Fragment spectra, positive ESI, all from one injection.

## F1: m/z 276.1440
[84.045,58] "C4H6NO+",
[96.044,55] "C5H6NO+",
[97.029,21],
[98.060,64] "C5H8NO+",
[102.055,54] "C4H8NO2+",
[109.028,27],
[115.075,26],
[126.055,180] "C6H8NO2+",
[138.055,999] "C7H8NO2+",
[144.066,222] "C6H10NO3+",
[168.066,178],
[186.076,127] "C8H12NO4+",
[216.123,204] "C10H18NO4+"
Identity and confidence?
Composition C12H22NO6+; not identified further. Class: Organooxygen compounds. Estimated probability 0.99. Eluted at 78 s.

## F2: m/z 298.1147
[87.044,20],
[100.051,82] "C3H6N3O+",
[101.060,58] "C5H9O2+",
[111.055,96] "C5H7N2O+",
[116.070,26],
[139.050,426] "C6H7N2O2+",
[143.081,40],
[153.066,27],
[171.076,105] "C7H11N2O3+",
[181.072,127] "C7H9N4O2+",
[193.072,411] "C8H9N4O2+",
[209.067,589] "C8H9N4O3+",
[220.083,25],
[221.067,999] "C9H9N4O3+",
[223.083,25],
[235.083,34],
[238.093,418] "C9H12N5O3+",
[248.078,33],
[252.108,29],
[253.093,25],
[266.089,69] "C10H12N5O4+",
[270.120,137] "C10H16N5O4+",
[280.103,23],
[280.160,21],
[280.191,22],
[298.110,163]
Which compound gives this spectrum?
Composition C11H16N5O5+; not identified further. Estimated probability 1.00. Eluted at 127 s.

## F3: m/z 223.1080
[93.070,14] "C7H9+",
[95.049,18] "C6H7O+",
[97.065,16] "C6H9O+",
[107.086,23] "C8H11+",
[109.065,13] "C7H9O+",
[121.101,19],
[123.080,13],
[125.060,20] "C7H9O2+",
[136.076,22] "C8H10NO+",
[146.083,14],
[147.092,24] "C9H11N2+",
[149.023,40] "C8H5O3+",
[149.096,14] "C10H13O+",
[159.092,14] "C10H11N2+",
[162.079,41] "C9H10N2O+•",
[163.050,13] "C8H7N2O2+",
[163.075,13] "C10H11O2+",
[163.087,31] "C9H11N2O+",
[163.112,51],
[167.070,15] "C9H11O3+",
[174.988,17],
[177.054,14] "C10H9O3+",
[177.068,17],
[177.103,129] "C10H13N2O+",
[177.127,16],
[179.056,32],
[179.081,37] "C9H11N2O2+",
[179.118,14] "C10H15N2O+",
[191.082,41] "C10H11N2O2+",
[192.999,18],
[195.077,27] "C9H11N2O3+",
[205.060,63],
[205.098,204] "C11H13N2O2+",
[205.122,22],
[206.045,14],
[223.108,999] "C11H15N2O3+ (precursor)"
Which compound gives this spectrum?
Composition C11H15N2O3+; not identified further. Estimated probability 0.97. Eluted at 79 s.

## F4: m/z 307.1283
[83.049,8],
[84.044,9],
[84.081,7],
[86.060,7],
[87.044,8],
[98.060,7],
[99.044,7],
[111.044,10],
[116.071,18] "C5H10NO2+",
[141.102,23] "C7H13N2O+",
[163.087,7],
[175.087,14] "C10H11N2O+",
[202.110,11],
[203.083,7],
[209.064,8],
[215.118,9],
[217.098,9],
[219.114,10],
[229.098,58] "C13H13N2O2+",
[230.104,14],
[233.093,9],
[243.115,22],
[245.091,7],
[245.129,22] "C14H17N2O2+",
[247.108,16] "C13H15N2O3+",
[261.088,14],
[261.124,40] "C14H17N2O3+",
[263.141,35],
[271.108,27] "C15H15N2O3+",
[279.137,10],
[289.044,7],
[289.083,38],
[289.118,261] "C15H17N2O4+",
[289.154,14],
[290.106,9],
[307.130,999] "C15H19N2O5+ (precursor)"
Identity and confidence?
Composition C15H19N2O5+; not identified further. Estimated probability 1.00. Eluted at 111 s.

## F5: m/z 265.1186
[84.081,14] "C5H10N+",
[85.029,29] "C4H5O2+",
[86.097,22] "C5H12N+",
[93.070,11],
[97.029,14] "C5H5O2+",
[99.044,11],
[109.076,36] "C6H9N2+",
[122.071,10],
[123.080,24],
[133.076,13],
[163.087,11],
[164.094,11],
[179.082,21] "C9H11N2O2+",
[187.060,12],
[201.103,35],
[202.110,17],
[203.081,13],
[203.118,34] "C12H15N2O+",
[204.102,12],
[205.102,27],
[219.077,19] "C11H11N2O3+",
[219.113,79] "C12H15N2O2+",
[220.096,19] "C12H14NO3+",
[221.093,11],
[221.128,57] "C12H17N2O2+",
[229.098,130] "C13H13N2O2+",
[233.092,13],
[237.122,17],
[242.033,16],
[247.021,18],
[247.072,42],
[247.108,332] "C13H15N2O3+",
[247.144,39],
[248.091,14] "C13H14NO4+",
[260.045,13],
[265.119,999] "C13H17N2O4+ (precursor)"
What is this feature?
Composition C13H17N2O4+; not identified further. Estimated probability 0.99. Eluted at 126 s.

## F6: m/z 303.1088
[84.045,34],
[84.081,33],
[86.060,23],
[86.096,54],
[95.024,36],
[96.044,522] "C5H6NO+",
[98.060,70] "C5H8NO+",
[99.044,35],
[110.071,23],
[113.035,999] "C4H5N2O2+",
[114.055,41] "C5H8NO2+",
[126.055,21],
[128.045,31],
[130.087,29],
[144.065,23],
[158.081,27],
[169.072,71] "C6H9N4O2+",
[208.072,717] "C9H10N3O3+",
[243.110,85],
[253.093,22],
[257.126,39],
[259.107,30],
[259.147,22],
[271.165,39],
[285.087,47],
[285.123,40]
Annotation?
Formula C14H14N4O4 ([M+H]+), rings plus double bonds: 10. No structure assigned. Eluted at 108 s.

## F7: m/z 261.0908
[86.097,39],
[101.042,145] "C5H9S+",
[127.021,26],
[140.071,39],
[172.043,999] "C7H10NO2S+",
[198.058,26],
[215.085,49] "C9H15N2O2S+",
[243.079,43] "C10H15N2O3S+",
[244.063,79] "C10H14NO4S+",
[261.089,373] "C10H17N2O4S+ (precursor)"
Which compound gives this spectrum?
Likely formula C10H16N2O4S ([M+H]+, ion C10H17N2O4S+). Class: Carboxylic acids and derivatives. Estimated probability 0.93. Eluted at 83 s.

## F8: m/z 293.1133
[75.044,40] "C3H7O2+",
[79.054,14],
[81.034,20] "C5H5O+",
[83.049,19] "C5H7O+",
[84.081,28] "C5H10N+",
[85.029,35] "C4H5O2+",
[95.049,40] "C6H7O+",
[97.065,17] "C6H9O+",
[99.044,16],
[107.049,15],
[111.044,40] "C6H7O2+",
[120.081,17] "C8H10N+",
[121.065,25] "C8H9O+",
[125.060,33] "C7H9O2+",
[135.080,30],
[137.059,16],
[139.075,49] "C8H11O2+",
[147.080,18] "C10H11O+",
[151.076,19] "C9H11O2+",
[163.075,37] "C10H11O2+",
[165.090,17] "C10H13O2+",
[181.085,16],
[195.101,20] "C11H15O3+",
[203.118,22] "C12H15N2O+",
[215.083,20],
[229.098,50],
[231.112,62] "C13H15N2O2+",
[233.093,32] "C12H13N2O3+",
[247.108,60] "C13H15N2O3+",
[249.122,53],
[249.160,38],
[257.092,122] "C14H13N2O3+",
[275.068,18],
[275.103,408] "C14H15N2O4+",
[275.139,60],
[293.114,999] "C14H17N2O5+ (precursor)"
Annotation?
Composition C14H17N2O5+; not identified further. Estimated probability 0.99. Eluted at 131 s.

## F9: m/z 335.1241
[84.081,21] "C5H10N+",
[86.097,22] "C5H12N+",
[98.060,17] "C5H8NO+",
[99.044,17] "C5H7O2+",
[100.076,29] "C5H10NO+",
[110.060,38] "C6H8NO+",
[120.081,23] "C8H10N+",
[124.076,27] "C7H10NO+",
[125.060,23] "C7H9O2+",
[138.055,24] "C7H8NO2+",
[142.087,65] "C7H12NO2+",
[156.066,21] "C7H10NO3+",
[170.081,45] "C8H12NO3+",
[196.097,21] "C10H14NO3+",
[203.081,20] "C11H11N2O2+",
[213.124,18],
[219.113,23] "C12H15N2O2+",
[228.066,25] "C13H10NO3+",
[229.097,21] "C13H13N2O2+",
[245.092,19] "C13H13N2O3+",
[271.107,19] "C15H15N2O3+",
[273.087,22] "C14H13N2O4+",
[273.124,51] "C15H17N2O3+",
[275.103,20] "C14H15N2O4+",
[289.119,73] "C15H17N2O4+",
[290.108,21],
[290.148,18],
[291.135,73] "C15H19N2O4+",
[291.172,28],
[299.102,37] "C16H15N2O4+",
[317.076,32],
[317.114,208] "C16H17N2O5+",
[317.151,54],
[318.101,21],
[318.139,27],
[335.125,999] "C16H19N2O6+ (precursor)"
What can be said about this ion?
Tentative composition C16H19N2O6+. Estimated probability 0.82. Eluted at 117 s.

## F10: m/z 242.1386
[81.034,52] "C5H5O+",
[84.081,28],
[86.096,23],
[87.044,184] "C4H7O2+",
[96.081,31],
[100.076,23],
[110.060,28],
[112.076,26],
[116.070,23],
[124.076,44] "C7H10NO+",
[126.091,99] "C7H12NO+",
[128.071,33],
[136.075,43] "C8H10NO+",
[138.091,999] "C8H12NO+",
[140.071,23],
[150.091,24],
[152.107,23],
[154.086,436] "C8H12NO2+",
[156.102,322] "C8H14NO2+",
[168.101,42] "C9H14NO2+",
[178.086,29],
[178.122,131] "C11H16NO+",
[182.116,40],
[183.113,23],
[184.097,27],
[196.060,25],
[196.095,39],
[196.132,90],
[197.129,41],
[206.080,31],
[206.117,44] "C12H16NO2+",
[224.053,29],
[224.091,76],
[224.127,137],
[225.124,33],
[242.139,639] "C12H20NO4+ (precursor)"
What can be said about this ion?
Likely formula C12H19NO4 ([M+H]+, ion C12H20NO4+). Estimated probability 0.90. Eluted at 107 s.

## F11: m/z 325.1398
[84.081,26] "C5H10N+",
[85.029,22] "C4H5O2+",
[86.097,23] "C5H12N+",
[109.065,20] "C7H9O+",
[115.087,21] "C5H11N2O+",
[116.071,18] "C5H10NO2+",
[120.081,19] "C8H10N+",
[122.071,26],
[126.091,28] "C7H12NO+",
[136.076,18] "C8H10NO+",
[152.071,24] "C8H10NO2+",
[154.086,19] "C8H12NO2+",
[161.096,19] "C11H13O+",
[162.055,24] "C9H8NO2+",
[163.059,25],
[171.077,17],
[181.098,22] "C9H13N2O2+",
[186.058,26],
[193.097,27] "C10H13N2O2+",
[195.079,24] "C14H11O+",
[212.140,24],
[261.086,21],
[261.124,36] "C14H17N2O3+",
[263.102,21] "C13H15N2O4+",
[263.140,31] "C14H19N2O3+",
[279.098,25] "C13H15N2O5+",
[279.134,55] "C14H19N2O4+",
[289.082,32],
[289.118,177] "C15H17N2O4+",
[290.107,18],
[293.114,19] "C14H17N2O5+",
[307.091,81],
[307.129,294] "C15H19N2O5+",
[307.167,29],
[308.117,31],
[325.140,999] "C15H21N2O6+ (precursor)"
Best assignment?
Composition C15H21N2O6+; not identified further. Estimated probability 0.95. Eluted at 123 s.

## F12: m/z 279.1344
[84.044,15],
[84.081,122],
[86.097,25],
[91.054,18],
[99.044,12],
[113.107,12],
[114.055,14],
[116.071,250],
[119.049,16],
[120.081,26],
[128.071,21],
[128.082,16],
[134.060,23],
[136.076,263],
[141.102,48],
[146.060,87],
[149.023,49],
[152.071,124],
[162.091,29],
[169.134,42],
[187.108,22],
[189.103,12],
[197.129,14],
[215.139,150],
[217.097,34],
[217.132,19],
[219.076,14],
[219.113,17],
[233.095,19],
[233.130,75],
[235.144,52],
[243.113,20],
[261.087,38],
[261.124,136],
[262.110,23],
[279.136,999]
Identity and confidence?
No confident match or formula. Eluted at 132 s.

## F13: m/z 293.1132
[75.044,99] "C3H7O2+",
[79.054,28] "C6H7+",
[81.034,40] "C5H5O+",
[83.049,38] "C5H7O+",
[85.029,111] "C4H5O2+",
[87.044,35] "C4H7O2+",
[95.049,84] "C6H7O+",
[97.065,54] "C6H9O+",
[99.044,28] "C5H7O2+",
[109.065,37] "C7H9O+",
[111.044,64] "C6H7O2+",
[119.086,32] "C9H11+",
[121.065,62] "C8H9O+",
[123.080,28],
[125.060,97] "C7H9O2+",
[134.027,65],
[135.081,65],
[137.060,28] "C8H9O2+",
[139.075,140] "C8H11O2+",
[147.080,40] "C10H11O+",
[151.076,46] "C9H11O2+",
[163.054,54] "C13H7+",
[163.075,84] "C10H11O2+",
[165.091,45] "C10H13O2+",
[181.086,25] "C10H13O3+",
[183.101,31] "C10H15O3+",
[195.101,64] "C11H15O3+",
[229.098,41] "C13H13N2O2+",
[231.111,32],
[247.108,87] "C13H15N2O3+",
[249.122,48],
[257.138,28],
[275.066,28],
[275.103,182] "C14H15N2O4+",
[275.141,47],
[293.115,999] "C14H17N2O5+ (precursor)"
Annotation?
Composition C14H17N2O5+; not identified further. Estimated probability 0.97. Eluted at 93 s.

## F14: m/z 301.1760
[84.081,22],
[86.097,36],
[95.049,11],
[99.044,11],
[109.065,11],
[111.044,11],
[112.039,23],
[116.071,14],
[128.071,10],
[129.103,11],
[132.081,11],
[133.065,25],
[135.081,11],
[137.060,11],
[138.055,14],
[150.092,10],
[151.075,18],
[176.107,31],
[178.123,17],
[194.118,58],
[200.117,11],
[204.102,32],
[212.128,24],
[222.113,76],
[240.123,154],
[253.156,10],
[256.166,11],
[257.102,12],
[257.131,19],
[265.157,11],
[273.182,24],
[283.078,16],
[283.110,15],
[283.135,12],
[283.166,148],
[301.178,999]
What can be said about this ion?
Unknown. Eluted at 132 s.

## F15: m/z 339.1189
[84.081,19],
[86.097,14],
[97.028,20],
[111.044,41] "C6H7O2+",
[152.070,13],
[164.071,13],
[166.074,17],
[168.066,14],
[203.118,13],
[213.103,12],
[215.082,18],
[221.093,12],
[221.129,13],
[229.097,48] "C13H13N2O2+",
[231.076,16],
[231.114,44],
[241.098,21],
[243.078,35],
[247.109,38],
[249.123,14],
[257.093,99] "C14H13N2O3+",
[259.108,83] "C14H15N2O3+",
[261.087,20],
[275.103,177] "C14H15N2O4+",
[277.119,71] "C14H17N2O4+",
[279.098,16],
[293.113,88] "C14H17N2O5+",
[293.151,21],
[294.102,13],
[303.098,128] "C15H15N2O5+",
[303.132,15],
[321.109,579] "C15H17N2O6+",
[321.145,56],
[322.094,19],
[322.141,14],
[339.119,999] "C15H19N2O7+ (precursor)"
Best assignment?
Likely formula C15H18N2O7 ([M+H]+, ion C15H19N2O7+). Estimated probability 0.72. Eluted at 102 s.

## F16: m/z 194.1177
[91.054,507] "C7H7+",
[94.065,17],
[102.055,68] "C4H8NO2+",
[107.049,17],
[110.060,11],
[121.065,21] "C8H9O+",
[134.060,22] "C8H8NO+",
[134.095,10],
[135.044,217] "C8H7O2+",
[137.079,13],
[138.054,15],
[141.970,21],
[148.040,22],
[148.076,33] "C9H10NO+",
[148.112,57] "C10H14N+",
[149.078,13],
[152.070,18],
[163.083,12],
[166.048,11],
[166.086,27] "C9H12NO2+",
[170.973,32],
[176.034,107],
[176.070,73],
[176.107,76] "C11H14NO+",
[177.088,12],
[194.117,999] "C11H16NO2+ (precursor)"
Which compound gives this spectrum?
Composition C11H16NO2+; not identified further. Estimated probability 0.99. Eluted at 117 s.

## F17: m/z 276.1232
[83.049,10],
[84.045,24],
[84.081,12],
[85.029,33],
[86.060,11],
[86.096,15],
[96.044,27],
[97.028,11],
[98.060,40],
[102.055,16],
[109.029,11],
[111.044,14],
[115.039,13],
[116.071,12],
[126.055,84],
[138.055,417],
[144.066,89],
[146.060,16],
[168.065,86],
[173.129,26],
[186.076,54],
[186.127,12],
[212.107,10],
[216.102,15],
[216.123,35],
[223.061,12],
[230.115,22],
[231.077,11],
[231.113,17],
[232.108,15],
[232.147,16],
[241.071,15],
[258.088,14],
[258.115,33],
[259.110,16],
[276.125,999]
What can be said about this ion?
No confident match or formula. Eluted at 98 s.

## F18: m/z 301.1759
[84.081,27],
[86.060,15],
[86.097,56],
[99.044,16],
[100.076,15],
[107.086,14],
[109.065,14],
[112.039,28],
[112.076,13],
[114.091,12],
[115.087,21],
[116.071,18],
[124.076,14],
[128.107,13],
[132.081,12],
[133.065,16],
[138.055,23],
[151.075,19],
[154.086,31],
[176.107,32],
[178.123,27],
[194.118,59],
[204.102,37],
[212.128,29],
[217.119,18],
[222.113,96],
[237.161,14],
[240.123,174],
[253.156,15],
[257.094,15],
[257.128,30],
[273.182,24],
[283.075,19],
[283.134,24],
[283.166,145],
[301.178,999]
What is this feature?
No confident match or formula. Eluted at 112 s.

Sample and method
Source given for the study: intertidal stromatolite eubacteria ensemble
Acquired on: Q Exactive
This injection: material: pool water (dissolved organic matter); setting: stromatolite barrage pool; site: S7; method: C18 reverse phase, positive ESI, Q Exactive
Study: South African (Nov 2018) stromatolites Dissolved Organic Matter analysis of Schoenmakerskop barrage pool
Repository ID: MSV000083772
